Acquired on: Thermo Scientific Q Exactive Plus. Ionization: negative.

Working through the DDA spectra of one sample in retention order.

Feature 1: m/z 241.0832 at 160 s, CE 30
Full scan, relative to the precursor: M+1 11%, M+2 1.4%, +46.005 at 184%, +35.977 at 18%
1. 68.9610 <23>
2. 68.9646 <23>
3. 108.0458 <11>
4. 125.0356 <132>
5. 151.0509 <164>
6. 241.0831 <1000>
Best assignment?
Composition C10H13N2O5-; not identified further. Class: Pyrimidine nucleosides. Estimated probability 1.00.
Fragment ions: 241.0831 = precursor | 151.0509 = C7H7N2O2- | 125.0356 = C5H5N2O2- | 108.0458 = C6H6NO-

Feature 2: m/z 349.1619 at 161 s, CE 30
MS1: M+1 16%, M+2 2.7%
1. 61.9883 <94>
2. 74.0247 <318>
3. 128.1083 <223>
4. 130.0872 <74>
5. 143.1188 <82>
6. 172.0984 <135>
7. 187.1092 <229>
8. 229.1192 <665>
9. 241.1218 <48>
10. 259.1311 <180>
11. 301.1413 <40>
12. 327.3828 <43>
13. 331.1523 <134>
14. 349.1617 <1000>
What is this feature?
Composition C14H25N2O8-; not identified further. Class: Carboxylic acids and derivatives. Estimated probability 0.99.
Fragment ions: 349.1617 = precursor | 301.1413 = C13H21N2O6- | 229.1192 = C10H17N2O4- | 187.1092 = C8H15N2O3- | 172.0984 = C8H14NO3- | 143.1188 = C7H15N2O- | 130.0872 = C6H12NO2- | 128.1083 = C7H14NO- | 74.0247 = C2H4NO2-

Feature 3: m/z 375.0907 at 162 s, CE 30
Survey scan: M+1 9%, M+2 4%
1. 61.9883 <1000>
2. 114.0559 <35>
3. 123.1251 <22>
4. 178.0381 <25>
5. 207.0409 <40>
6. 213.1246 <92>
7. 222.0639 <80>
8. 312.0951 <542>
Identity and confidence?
No confident match or formula.

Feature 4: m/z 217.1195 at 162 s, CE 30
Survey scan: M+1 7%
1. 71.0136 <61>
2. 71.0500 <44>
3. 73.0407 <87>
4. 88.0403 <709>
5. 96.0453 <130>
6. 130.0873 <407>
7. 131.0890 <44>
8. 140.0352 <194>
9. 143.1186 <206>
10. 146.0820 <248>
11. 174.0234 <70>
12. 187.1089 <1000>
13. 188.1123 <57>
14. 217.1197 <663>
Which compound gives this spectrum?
Ion C9H17N2O4-, likely [M-H]- of C9H18N2O4; structure open. Class: Carboxylic acids and derivatives. Estimated probability 0.98.
Structure candidates for C9H18N2O4 [M-H]-, most likely first: 19% Serylleucine, CC(C)CC(NC(=O)C(N)CO)C(=O)O | 11% Ser-Ile, CCC(C)C(NC(=O)C(N)CO)C(=O)O | 4% CCC(C)C(N)C(=O)OC(=O)C(N)CO | 66% none of these
Fragment ions: 217.1197 = precursor | 187.1089 = C8H15N2O3- | 146.0820 = C6H12NO3- | 143.1186 = C7H15N2O- | 140.0352 = C6H6NO3- | 130.0873 = C6H12NO2- | 96.0453 = C5H6NO- | 88.0403 = C3H6NO2- | 73.0407 = C2H5N2O- | 71.0500 = C4H7O- | 71.0136 = C3H3O2-

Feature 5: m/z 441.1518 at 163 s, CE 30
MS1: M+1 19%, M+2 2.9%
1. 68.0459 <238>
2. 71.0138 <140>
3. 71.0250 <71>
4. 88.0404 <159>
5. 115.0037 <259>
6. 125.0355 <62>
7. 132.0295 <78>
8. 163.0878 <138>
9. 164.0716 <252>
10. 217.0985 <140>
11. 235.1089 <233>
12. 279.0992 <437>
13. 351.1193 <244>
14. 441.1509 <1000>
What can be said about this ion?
Ion C19H25N2O10-; neutral C19H26N2O10, RDBE 8; structure open.
Fragment ions: 441.1509 = precursor | 351.1193 = C16H19N2O7- | 279.0992 = C13H15N2O5- | 235.1089 = C12H15N2O3- | 217.0985 = C12H13N2O2- | 164.0716 = C9H10NO2- | 163.0878 = C9H11N2O- | 132.0295 = C4H6NO4- | 125.0355 = C5H5N2O2- | 115.0037 = C4H3O4- | 88.0404 = C3H6NO2- | 71.0250 = C2H3N2O- | 71.0138 = C3H3O2-

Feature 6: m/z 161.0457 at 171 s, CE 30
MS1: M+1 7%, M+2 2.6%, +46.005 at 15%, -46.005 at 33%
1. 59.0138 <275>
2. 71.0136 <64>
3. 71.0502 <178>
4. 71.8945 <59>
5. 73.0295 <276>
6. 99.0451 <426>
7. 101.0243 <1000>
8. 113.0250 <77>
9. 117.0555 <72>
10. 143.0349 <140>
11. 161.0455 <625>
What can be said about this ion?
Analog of Ascorbic acid (O=C1OC(C(O)CO)C(O)=C1O); mass difference -13.9793, +H2 -O. So [M-H]- of C6H10O5. Reads as a carbonyl reduced to CH2. The formula is firmer than the structure.
Fragment ions: 161.0455 = precursor | 113.0250 = C5H5O3- | 101.0243 = C4H5O3- | 99.0451 = C5H7O2- | 73.0295 = C3H5O2- | 71.0502 = C4H7O- | 71.0136 = C3H3O2- | 59.0138 = C2H3O2-

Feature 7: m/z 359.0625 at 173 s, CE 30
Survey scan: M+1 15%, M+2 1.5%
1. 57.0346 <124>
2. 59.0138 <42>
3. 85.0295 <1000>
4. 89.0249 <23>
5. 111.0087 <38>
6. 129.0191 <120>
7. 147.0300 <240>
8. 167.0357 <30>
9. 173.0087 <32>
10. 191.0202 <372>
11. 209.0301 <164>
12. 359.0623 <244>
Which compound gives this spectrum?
Ion C14H15O11-, likely [M-H]- of C14H16O11; structure open. Class: Organooxygen compounds. Estimated probability 1.00.
Structure candidates for C14H16O11 [M-H]-, most likely first: 19% COc1cc(C(=O)OC(C(=O)O)C(O)C(O)C(O)C(=O)O)ccc1O (in silico) | 81% none of these
Fragment ions: 359.0623 = precursor | 209.0301 = C6H9O8- | 191.0202 = C6H7O7- | 147.0300 = C5H7O5- | 129.0191 = C5H5O4- | 85.0295 = C4H5O2- | 59.0138 = C2H3O2- | 57.0346 = C3H5O-

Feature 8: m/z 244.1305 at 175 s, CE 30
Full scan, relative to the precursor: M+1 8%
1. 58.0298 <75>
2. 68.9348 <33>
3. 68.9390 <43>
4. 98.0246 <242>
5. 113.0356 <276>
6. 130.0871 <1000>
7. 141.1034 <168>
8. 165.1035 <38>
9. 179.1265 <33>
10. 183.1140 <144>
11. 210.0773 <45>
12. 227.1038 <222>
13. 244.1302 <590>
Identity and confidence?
Composition C10H18N3O4-; not identified further. Class: Carboxylic acids and derivatives. Estimated probability 1.00.
Fragment ions: 244.1302 = precursor | 227.1038 = C10H15N2O4- | 183.1140 = C9H15N2O2- | 141.1034 = C7H13N2O- | 130.0871 = C6H12NO2- | 113.0356 = C4H5N2O2- | 98.0246 = C4H4NO2- | 58.0298 = C2H4NO-

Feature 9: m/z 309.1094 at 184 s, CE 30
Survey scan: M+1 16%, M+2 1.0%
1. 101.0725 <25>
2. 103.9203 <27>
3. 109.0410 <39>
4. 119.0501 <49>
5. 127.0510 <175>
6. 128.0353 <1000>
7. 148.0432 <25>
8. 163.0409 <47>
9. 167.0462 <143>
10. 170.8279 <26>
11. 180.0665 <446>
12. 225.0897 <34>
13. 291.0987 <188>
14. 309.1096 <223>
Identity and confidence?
[M-H]-, C14H18N2O6, NC(CCC(O)=NC(Cc1ccc(O)cc1)C(=O)O)C(=O)O, Glutamyltyrosine [level 2] Stereochemistry is not determined. Belongs to Carboxylic acids and derivatives.
Fragment ions: 309.1096 = precursor | 291.0987 = C14H15N2O5- | 180.0665 = C9H10NO3- | 167.0462 = C7H7N2O3- | 163.0409 = C9H7O3- (piece *C(Cc1ccc(O)cc1)C(=O)O) | 128.0353 = C5H6NO3- | 127.0510 = C5H7N2O2- | 119.0501 = C8H7O- | 109.0410 = C5H5N2O- | 101.0725 = C4H9N2O-

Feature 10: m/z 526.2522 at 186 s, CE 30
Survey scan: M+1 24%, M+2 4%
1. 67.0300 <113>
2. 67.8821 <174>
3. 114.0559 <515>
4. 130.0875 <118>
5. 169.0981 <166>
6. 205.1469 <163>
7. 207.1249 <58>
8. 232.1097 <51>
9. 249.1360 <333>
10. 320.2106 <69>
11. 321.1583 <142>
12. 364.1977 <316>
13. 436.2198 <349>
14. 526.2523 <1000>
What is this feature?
Ion C23H36N5O9-, likely [M-H]- of C23H37N5O9; structure open. Class: Carboxylic acids and derivatives. Estimated probability 0.99.
Fragment ions: 526.2523 = precursor | 436.2198 = C20H30N5O6- | 321.1583 = C17H23NO5-• | 320.2106 = C18H28N2O3-• | 249.1360 = C12H17N4O2- | 232.1097 = C12H14N3O2- | 207.1249 = C10H15N4O- | 205.1469 = C13H19NO-• | 169.0981 = C8H13N2O2- | 130.0875 = C6H12NO2- | 114.0559 = C5H8NO2- | 67.0300 = C3H3N2-

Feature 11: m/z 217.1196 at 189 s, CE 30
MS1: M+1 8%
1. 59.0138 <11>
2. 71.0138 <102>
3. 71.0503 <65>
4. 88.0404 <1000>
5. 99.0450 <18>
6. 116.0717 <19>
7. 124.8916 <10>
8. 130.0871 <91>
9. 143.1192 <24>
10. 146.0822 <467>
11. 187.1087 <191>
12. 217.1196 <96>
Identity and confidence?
Ion C9H17N2O4-, likely [M-H]- of C9H18N2O4; structure open. Class: Carboxylic acids and derivatives. Estimated probability 0.96.
Structure candidates for C9H18N2O4 [M-H]-, most likely first: 18% Serylleucine, CC(C)CC(NC(=O)C(N)CO)C(=O)O | 11% Ser-Ile, CCC(C)C(NC(=O)C(N)CO)C(=O)O | 4% CCC(C)C(N)C(=O)OC(=O)C(N)CO | 67% none of these
Fragment ions: 217.1196 = precursor | 187.1087 = C8H15N2O3- | 146.0822 = C6H12NO3- | 130.0871 = C6H12NO2- | 88.0404 = C3H6NO2- | 71.0503 = C4H7O- | 71.0138 = C3H3O2-

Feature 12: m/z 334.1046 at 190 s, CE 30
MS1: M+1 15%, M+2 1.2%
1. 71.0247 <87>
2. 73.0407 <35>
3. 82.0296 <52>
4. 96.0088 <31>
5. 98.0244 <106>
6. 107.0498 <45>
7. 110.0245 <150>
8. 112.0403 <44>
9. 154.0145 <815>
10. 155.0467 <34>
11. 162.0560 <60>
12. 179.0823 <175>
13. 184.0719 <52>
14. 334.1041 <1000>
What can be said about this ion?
Tentative composition C15H16N3O6-. Estimated probability 0.79.
Fragment ions: 334.1041 = precursor | 184.0719 = C7H10N3O3- | 179.0823 = C9H11N2O2- | 162.0560 = C9H8NO2- | 155.0467 = C6H7N2O3- | 154.0145 = C6H4NO4- | 112.0403 = C5H6NO2- | 110.0245 = C5H4NO2- | 107.0498 = C7H7O- | 98.0244 = C4H4NO2- | 82.0296 = C4H4NO- | 73.0407 = C2H5N2O- | 71.0247 = C2H3N2O-
